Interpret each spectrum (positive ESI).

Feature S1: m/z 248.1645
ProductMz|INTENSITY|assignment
124.039|14|C6H6NO2+
124.087|1|
125.091|1|
138.055|4|C7H8NO2+
152.071|1|C8H10NO2+ loss of C7H12
166.086|3|C9H12NO2+ loss of C6H10
178.086|4|C10H12NO2+ loss of C5H10
198.136|1|
248.165|100|C15H22NO2+ (precursor)
Interpretation: Ion C15H22NO2+, likely [M+H]+ of C15H21NO2; structure open. (p = 0.96). Retention 286 s.
Possible structures for C15H21NO2 [M+H]+ (probability): 0.16 C=CC1CC(C)CC(C)C1c1c(O)cc[nH]c1=O; 0.07 CC1CCC2C(C1)c1c(cc[nH]c1=O)OC2(C)C; 0.07 CC1CC(C)C2c3c(cc[nH]c3=O)OC(C)C2C1; 0.06 C=CC1CC(C)CC(C)C1c1cn(O)ccc1=O (in silico); 0.64 not listed

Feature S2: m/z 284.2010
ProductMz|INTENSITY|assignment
120.081|2|C8H10N+
121.089|10|C8H11N+•
122.096|2|C8H12N+
134.096|7|C9H12N+
136.075|1|C8H10NO+
150.933|1|
162.091|2|C10H12NO+
163.111|1|C11H15O+
176.107|1|C11H14NO+
224.107|1|
238.122|3|
238.158|1|C17H20N+ loss of C2H6O
242.154|4|C16H20NO+ loss of C3H6
243.081|2|
266.119|3|
266.155|2|
284.201|100|C19H26NO+ (precursor)
Interpretation: Ion C19H26NO+, likely [M+H]+ of C19H25NO; structure open. (p = 0.94). Retention 267 s.
Possible structures for C19H25NO [M+H]+ (probability): 0.12 N,N-dimethyl-4-(5-phenoxypentyl)aniline, CN(C)c1ccc(CCCCCOc2ccccc2)cc1; 0.03 3-(N,4-dimethylanilino)-2,2-dimethyl-1-phenylpropan-1-ol, Cc1ccc(N(C)CC(C)(C)C(O)c2ccccc2)cc1; 0.85 not listed

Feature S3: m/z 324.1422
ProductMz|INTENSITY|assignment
57.070|2|
81.070|16|C6H9+
95.086|4|
115.039|10|C5H7O3+
123.117|55|C9H15+
133.050|4|C5H9O4+
155.032|100|C5H8NaO4+
236.102|2|
277.141|67|
278.159|2|
279.121|5|C13H20NaO5+ loss of CH3NO
306.150|3|
306.184|2|
324.142|21|C14H23NNaO6+ (precursor)
Interpretation: Ion C14H23NNaO6+, likely [M+Na]+ of C14H23NO6; structure open. (p = 0.96). Retention 339 s.

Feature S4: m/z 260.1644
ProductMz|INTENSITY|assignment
176.071|1|C10H10NO2+ loss of C6H12
200.106|1|
218.117|6|C13H16NO2+ loss of C3H6
242.118|1|
245.120|1|
245.142|1|C15H19NO2+•
260.165|100|C16H22NO2+ (precursor)
Interpretation: Ion formula C16H22NO2+; adduct and structure open. (p = 0.98). Retention 280 s.

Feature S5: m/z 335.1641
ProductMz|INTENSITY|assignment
81.070|6|C6H9+
107.049|6|C7H7O+
121.065|6|C8H9O+
147.080|6|C10H11O+
159.081|5|C11H11O+
161.096|7|C11H13O+
171.080|5|C12H11O+
247.203|10|
265.123|6|C18H17O2+ loss of C4H6O
275.106|7|C19H15O2+ loss of C3H8O
275.142|6|C20H19O+ loss of C2H4O2
289.124|7|
289.158|11|C21H21O+ loss of CH2O2
289.215|7|
317.117|8|
317.154|18|C22H21O2+ loss of H2O
317.210|5|
335.164|100|C22H23O3+ (precursor)
Interpretation: Ion formula C22H23O3+; adduct and structure open. (p = 0.93). Retention 330 s.

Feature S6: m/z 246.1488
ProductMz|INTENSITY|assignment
57.070|2|C4H9+
70.065|3|C4H8N+
71.086|1|C5H11+
76.072|1|
88.076|8|C4H10NO+
102.091|2|C5H12NO+
106.086|6|C4H12NO2+
115.921|1|
121.065|1|C8H9O+
164.070|1|C9H10NO2+ loss of C6H10
186.091|1|C12H12NO+ loss of C3H8O
204.102|5|C12H14NO2+ loss of C3H6
228.103|1|
228.138|1|C15H18NO+ loss of H2O
228.232|5|
231.103|1|
231.125|1|C14H17NO2+•
246.149|100|C15H20NO2+ (precursor)
Interpretation: Ion formula C15H20NO2+; adduct and structure open. (p = 0.95). Retention 258 s.

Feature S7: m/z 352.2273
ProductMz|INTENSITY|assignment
83.911|2|
90.971|2|
122.097|3|C8H12N+
190.976|2|
222.128|6|C16H16N+
223.135|18|C16H17N+•
236.143|4|C17H18N+
289.160|4|
304.263|3|
306.188|6|
306.222|59|C22H28N+ loss of CH2O2
334.180|8|
334.217|4|C23H28NO+ loss of H2O
352.227|100|C23H30NO2+ (precursor)
Interpretation: Ion formula probably C23H30NO2+. (p = 0.88). Retention 347 s.

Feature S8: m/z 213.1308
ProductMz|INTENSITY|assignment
62.990|1|CH3OS+
77.006|3|C2H5OS+
81.070|7|C6H9+
93.070|2|C7H9+
95.086|4|C7H11+
107.085|4|C8H11+
109.101|1|C8H13+
121.101|3|C9H13+ loss of C3H8OS
123.117|1|C9H15+ loss of C3H6OS
135.117|1|C10H15+ loss of C2H6OS
137.133|3|C10H17+ loss of C2H4OS
143.052|1|
157.066|1|
161.132|1|C12H17+ loss of H4OS
163.148|16|C12H19+ loss of H2OS
171.080|1|
195.119|1|
213.130|100|C12H21OS+ (precursor)
Interpretation: Ion formula C12H21OS+; adduct and structure open. (p = 0.99). Retention 252 s.

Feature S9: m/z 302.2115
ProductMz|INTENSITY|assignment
242.190|1|C17H24N+ loss of C2H4O2
256.206|4|C18H26N+ loss of CH2O2
261.110|2|
284.168|1|
284.201|22|C19H26NO+ loss of H2O
287.130|1|
302.211|100|C19H28NO2+ (precursor)
Interpretation: Ion formula C19H28NO2+; adduct and structure open. (p = 0.99). Retention 252 s.
Possible structures for C19H27NO2 [M+H]+ (probability): 0.13 11-(1H-indol-3-yl)undecanoic acid, O=C(O)CCCCCCCCCCc1c[nH]c2ccccc12; 0.09 C=CCCCCCCCC1C(=O)OC1CCc1cccnc1; 0.78 not listed

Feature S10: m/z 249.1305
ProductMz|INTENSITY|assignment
69.070|5|C5H9+
137.042|2|C8H9S+
143.086|4|C11H11+
145.101|2|C11H13+
147.026|2|C9H7S+
157.101|5|C12H13+ loss of C3H8OS
161.042|12|C10H9S+ loss of C5H12O
173.133|3|C13H17+ loss of C2H4OS
175.058|28|C11H11S+ loss of C4H10O
189.073|20|C12H13S+ loss of C3H8O
193.068|3|C11H13OS+ loss of C4H8
198.140|3|C15H18+•
199.148|17|C15H19+ loss of H2OS
203.089|4|C13H15S+ loss of C2H6O
207.083|4|
231.120|4|C15H19S+ loss of H2O
231.175|3|
249.130|100|C15H21OS+ (precursor)
Interpretation: Ion formula C15H21OS+; adduct and structure open. (p = 0.99). Retention 307 s.

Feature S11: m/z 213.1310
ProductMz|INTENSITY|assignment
62.990|5|CH3OS+
67.054|2|C5H7+
77.006|3|C2H5OS+
81.070|19|C6H9+
83.086|2|C6H11+
93.070|4|C7H9+
95.086|13|C7H11+
105.070|2|C8H9+
107.086|8|C8H11+
109.101|1|C8H13+
119.086|2|C9H11+ loss of C3H10OS
121.101|4|C9H13+ loss of C3H8OS
135.117|2|C10H15+ loss of C2H6OS
151.148|2|C11H19+ loss of CH2OS
161.133|4|C12H17+ loss of H4OS
163.148|29|C12H19+ loss of H2OS
171.080|2|
213.130|100|C12H21OS+ (precursor)
Interpretation: Ion formula C12H21OS+; adduct and structure open. (p = 0.99). Retention 276 s.

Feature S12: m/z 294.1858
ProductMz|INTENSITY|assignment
91.054|45|C7H7+
105.070|30|C8H9+
117.070|31|C9H9+
129.070|2|
155.085|9|C12H11+
178.077|3|
179.086|3|C14H11+
191.086|16|C15H11+
204.093|2|
205.101|5|C16H13+ loss of C4H11NO
218.109|8|C17H14+•
233.133|65|C18H17+ loss of C2H7NO
248.107|2|
248.201|2|
253.066|2|
276.103|3|
276.196|5|
294.185|100|C20H24NO+ (precursor)
Interpretation: Ion formula C20H24NO+; adduct and structure open. (p = 1.00). Retention 271 s.

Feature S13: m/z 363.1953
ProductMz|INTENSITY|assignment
95.086|5|C7H11+
131.086|4|C10H11+
135.080|4|C9H11O+
147.081|6|C10H11O+
173.096|5|C12H13O+
214.747|4|
263.109|4|
301.157|4|
303.173|5|C22H23O+ loss of C2H4O2
317.155|6|C22H21O2+ loss of C2H6O
317.189|11|C23H25O+ loss of CH2O2
335.201|5|C23H27O2+ loss of CO
345.148|5|
345.185|11|C24H25O2+ loss of H2O
363.195|100|C24H27O3+ (precursor)
Interpretation: Ion formula C24H27O3+; adduct and structure open. (p = 0.97). Retention 358 s.

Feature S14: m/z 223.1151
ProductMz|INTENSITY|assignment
107.085|5|C8H11+
119.085|4|C9H11+
125.096|4|C8H13O+ loss of C5H6S
131.086|4|C10H11+ loss of C3H8OS
135.026|4|C8H7S+ loss of C5H12O
149.042|16|C9H9S+ loss of C4H10O
157.101|3|C12H13+ loss of CH6OS
162.050|4|
163.057|19|C10H11S+ loss of C3H8O
165.127|5|C11H17O+ loss of C2H2S
172.125|11|C13H16+•
173.133|13|C13H17+ loss of H2OS
176.065|10|C11H12S+•
177.073|55|C11H13S+ loss of C2H6O
190.081|8|C12H14S+•
205.104|9|C13H17S+ loss of H2O
206.112|3|
223.114|100|C13H19OS+ (precursor)
Interpretation: Ion formula C13H19OS+; adduct and structure open. (p = 0.99). Retention 272 s.

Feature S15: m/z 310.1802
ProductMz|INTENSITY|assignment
54.916|1|
105.033|1|C7H5O+
135.080|1|C9H11O+
158.961|1|
206.125|2|
250.161|1|
264.138|2|C18H18NO+ loss of C2H6O
264.175|2|C19H22N+ loss of CH2O2
292.062|2|
292.099|2|
292.133|6|
292.170|14|C20H22NO+ loss of H2O
310.180|100|C20H24NO2+ (precursor)
Interpretation: Ion formula C20H24NO2+; adduct and structure open. (p = 1.00). Retention 256 s.

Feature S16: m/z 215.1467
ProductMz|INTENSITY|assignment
57.070|2|C4H9+
67.055|3|C5H7+
69.070|5|C5H9+
73.011|2|C3H5S+
77.006|9|C2H5OS+
81.070|6|C6H9+
83.086|10|C6H11+
91.021|8|C3H7OS+
95.086|19|C7H11+
97.101|4|C7H13+
105.037|3|C4H9OS+
107.086|2|C8H11+
109.101|23|C8H13+
123.117|4|C9H15+ loss of C3H8OS
159.081|3|
165.164|9|C12H21+ loss of H2OS
173.096|2|
215.146|100|C12H23OS+ (precursor)
Interpretation: Ion C12H23OS+, likely [M+H]+ of C12H22OS; structure open. (p = 0.91). Retention 275 s.

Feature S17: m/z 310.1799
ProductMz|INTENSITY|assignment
57.086|1|
88.060|1|
121.065|1|C8H9O+
141.090|1|
250.122|2|C17H16NO+ loss of C3H8O
264.139|2|C18H18NO+ loss of C2H6O
264.175|1|C19H22N+ loss of CH2O2
292.102|1|
292.134|3|
292.170|8|C20H22NO+ loss of H2O
310.180|100|C20H24NO2+ (precursor)
Interpretation: Ion formula C20H24NO2+; adduct and structure open. (p = 1.00). Retention 280 s.

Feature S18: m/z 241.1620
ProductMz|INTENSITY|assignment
67.054|3|C5H7+
69.070|2|C5H9+
77.006|7|C2H5OS+
81.070|11|C6H9+
83.086|3|C6H11+
95.086|24|C7H11+
107.085|4|C8H11+
109.101|17|C8H13+
121.101|6|C9H13+
123.116|4|C9H15+
135.117|10|C10H15+
159.081|4|
171.081|4|
185.097|5|
189.164|3|C14H21+ loss of H4OS
191.179|12|C14H23+ loss of H2OS
199.112|4|
241.162|100|C14H25OS+ (precursor)
Interpretation: Ion formula C14H25OS+; adduct and structure open. (p = 0.91). Retention 323 s.

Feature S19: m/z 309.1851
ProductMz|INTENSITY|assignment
95.085|4|C7H11+
121.065|6|C8H9O+
135.081|11|C9H11O+
140.995|9|
197.096|15|C14H13O+
209.096|22|C15H13O+
211.112|11|C15H15O+ loss of C6H10O
223.112|4|C16H15O+ loss of C5H10O
225.091|42|C15H13O2+ loss of C6H12
235.113|6|C17H15O+ loss of C4H10O
239.106|6|
263.143|32|C19H19O+ loss of C2H6O
265.158|7|C19H21O+ loss of C2H4O
267.138|8|C18H19O2+ loss of C3H6
281.189|4|
291.139|8|
291.174|32|C21H23O+ loss of H2O
309.185|100|C21H25O2+ (precursor)
Interpretation: Ion formula C21H25O2+; adduct and structure open. (p = 0.99). Retention 360 s.

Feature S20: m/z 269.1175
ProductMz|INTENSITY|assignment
81.070|3|C6H9+
95.085|7|C7H11+
107.086|2|C8H11+
109.101|6|
159.081|3|C11H11O+
183.117|2|C14H15+ loss of C3H2O3
195.138|8|
199.112|4|C14H15O+ loss of C3H2O2
213.127|4|C15H17O+ loss of C2O2
223.113|12|
223.149|3|
227.107|3|C15H15O2+ loss of C2H2O
227.143|6|
237.128|4|
241.160|2|
251.107|43|C17H15O2+ loss of H2O
251.144|3|
269.117|100|C17H17O3+ (precursor)
Interpretation: Ion formula C17H17O3+; adduct and structure open. (p = 1.00). Retention 345 s.

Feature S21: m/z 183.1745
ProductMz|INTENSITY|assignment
57.070|29|C4H9+
67.055|3|
69.070|3|
71.049|3|
81.070|9|C6H9+
85.101|100|C6H13+ loss of C6H10O
95.086|19|C7H11+ loss of C5H12O
97.029|6|
109.101|5|C8H13+ loss of C4H10O
113.096|90|C7H13O+ loss of C5H10
113.964|6|
123.080|3|
123.117|5|C9H15+ loss of C3H8O
137.133|11|C10H17+ loss of C2H6O
155.086|3|
162.991|4|
165.128|3|
183.174|26|C12H23O+ (precursor)
Interpretation: Ion formula C12H23O+; adduct and structure open. (p = 1.00). Retention 310 s.

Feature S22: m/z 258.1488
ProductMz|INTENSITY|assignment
86.096|3|C5H12N+
146.118|3|
202.086|3|C12H12NO2+ loss of C4H8
240.139|4|C16H18NO+ loss of H2O
258.149|100|C16H20NO2+ (precursor)
Interpretation: Ion C16H20NO2+, likely [M+H]+ of C16H19NO2; structure open. (p = 0.91). Retention 273 s.
Possible structures for C16H19NO2 [M+H]+ (probability): 0.47 Cc1cc2c3c(c1C)C(=O)C(=O)N3C(C)(C)CC2C; 0.11 CCc1cc2c3c(c1)C(C)CC(C)(C)N3C(=O)C2=O; 0.06 5-benzoyl-1-butyl-2,3-dihydropyridin-4-one, CCCCN1C=C(C(=O)c2ccccc2)C(=O)CC1; 0.36 not listed

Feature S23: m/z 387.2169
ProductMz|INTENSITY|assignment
73.065|19|C4H9O+
83.049|12|C5H7O+
213.127|8|C15H17O+
227.108|14|C15H15O2+
227.143|7|C16H19O+
255.105|8|
255.138|28|C17H19O2+
267.138|15|C18H19O2+
295.134|7|
295.169|45|C20H23O2+ loss of C3H8O3
309.149|36|C20H21O3+ loss of C3H10O2
309.185|8|C21H25O2+ loss of C2H6O3
313.181|12|C20H25O3+ loss of C3H6O2
327.197|10|C21H27O3+ loss of C2H4O2
337.180|100|C22H25O3+ loss of CH6O2
355.191|50|C22H27O4+ loss of CH4O
369.207|35|C23H29O4+ loss of H2O
387.215|53|C23H31O5+ (precursor)
Interpretation: Ion formula C23H31O5+; adduct and structure open. (p = 1.00). Retention 338 s.

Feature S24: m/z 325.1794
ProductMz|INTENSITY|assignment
81.070|3|C6H9+
119.085|3|C9H11+
135.080|5|C9H11O+
159.081|3|C11H11O+
209.098|3|
211.111|4|C15H15O+
223.112|3|C16H15O+
237.130|4|
251.181|3|
261.163|4|C20H21+ loss of CH2O2 + H2O
265.160|4|C19H21O+ loss of C2H4O2
279.141|5|
279.175|13|C20H23O+ loss of CH2O2
283.134|3|
297.185|3|C20H25O2+ loss of CO
307.134|6|
307.170|16|C21H23O2+ loss of H2O
325.179|100|C21H25O3+ (precursor)
Interpretation: Ion formula C21H25O3+; adduct and structure open. (p = 0.99). Retention 341 s.

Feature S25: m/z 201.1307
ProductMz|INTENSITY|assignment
55.055|1|C4H7+
57.070|3|C4H9+
62.990|6|CH3OS+
67.055|3|C5H7+
69.070|10|C5H9+
73.011|2|C3H5S+
77.006|15|C2H5OS+
81.070|10|C6H9+
83.086|10|C6H11+
91.021|6|C3H7OS+
95.086|33|C7H11+
97.101|2|C7H13+
105.037|2|C4H9OS+ loss of C7H12
109.101|12|C8H13+ loss of C3H8OS
111.117|2|C8H15+ loss of C3H6OS
125.132|5|C9H17+ loss of C2H4OS
151.148|15|C11H19+ loss of H2OS
201.130|100|C11H21OS+ (precursor)
Interpretation: Ion formula C11H21OS+; adduct and structure open. (p = 0.95). Retention 260 s.

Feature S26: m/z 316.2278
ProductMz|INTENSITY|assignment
128.951|1|
196.077|1|
256.132|1|
270.184|1|
270.220|5|
291.910|1|
298.146|1|
298.181|1|
298.216|24|C20H28NO+ loss of H2O
301.144|1|
316.226|100|C20H30NO2+ (precursor)
Interpretation: Ion formula C20H30NO2+; adduct and structure open. (p = 0.99). Retention 265 s.

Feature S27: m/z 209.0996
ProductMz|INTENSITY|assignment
131.085|4|C10H11+ loss of C2H6OS
135.026|32|C8H7S+ loss of C4H10O
139.021|4|C7H7OS+ loss of C5H10
143.085|5|C11H11+ loss of CH6OS
147.026|3|C9H7S+ loss of C3H10O
148.034|3|
149.042|30|C9H9S+ loss of C3H8O
151.111|4|C10H15O+ loss of C2H2S
153.036|5|C8H9OS+ loss of C4H8
158.109|15|C12H14+•
159.117|13|C12H15+ loss of H2OS
162.050|11|C10H10S+•
163.058|75|C10H11S+ loss of C2H6O
167.052|5|C9H11OS+ loss of C3H6
176.065|11|C11H12S+•
191.088|11|C12H15S+ loss of H2O
192.096|5|
209.099|100|C12H17OS+ (precursor)
Interpretation: Ion formula C12H17OS+; adduct and structure open. (p = 0.99). Retention 249 s.

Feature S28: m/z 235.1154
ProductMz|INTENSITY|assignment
69.070|7|C5H9+
143.086|5|C11H11+ loss of C3H8OS
147.026|10|C9H7S+ loss of C5H12O
157.101|4|C12H13+ loss of C2H6OS
161.042|32|C10H9S+ loss of C4H10O
175.058|43|C11H11S+ loss of C3H8O
175.148|4|C13H19+ loss of COS
184.124|3|
185.133|40|C14H17+ loss of H2OS
189.073|9|C12H13S+ loss of C2H6O
189.127|3|C13H17O+ loss of CH2S
193.068|4|C11H13OS+ loss of C3H6
207.082|3|
217.104|6|C14H17S+ loss of H2O
217.123|5|
217.158|3|
218.113|4|
235.114|100|C14H19OS+ (precursor)
Interpretation: Ion formula C14H19OS+; adduct and structure open. (p = 0.99). Retention 292 s.

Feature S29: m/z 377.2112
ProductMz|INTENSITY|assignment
88.957|4|
95.086|4|C7H11+
107.049|10|C7H7O+
119.085|6|C9H11+
135.081|7|C9H11O+
161.096|4|C11H13O+
173.096|6|C12H13O+
175.112|5|C12H15O+
199.112|5|C14H15O+
220.788|4|
281.117|7|C18H17O3+ loss of C7H12
317.152|5|
319.224|4|
331.170|8|C23H23O2+ loss of C2H6O
331.206|10|C24H27O+ loss of CH2O2
359.163|10|
359.201|14|C25H27O2+ loss of H2O
377.210|100|C25H29O3+ (precursor)
Interpretation: Ion formula C25H29O3+; adduct and structure open. (p = 0.97). Retention 368 s.
Possible structures (probability): 0.30 O=C(O)C1C=CC2CC3C(CCC=CCc4ccc(O)cc4)C4C=CC1C2C43 as [M+H]+; 0.07 Etofenprox, CCOc1ccc(C(C)(C)COCc2cccc(Oc3ccccc3)c2)cc1 as [M+H]+; 0.03 O=C(O)C1=CC(O)C2CC3C(CCCCCc4ccc(O)cc4)C4C=CC1C2C43 as [M+H-H2O]+; 0.60 not listed

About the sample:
Source given for the study: environmental samples
Mass spectrometer: Q Exactive
Method: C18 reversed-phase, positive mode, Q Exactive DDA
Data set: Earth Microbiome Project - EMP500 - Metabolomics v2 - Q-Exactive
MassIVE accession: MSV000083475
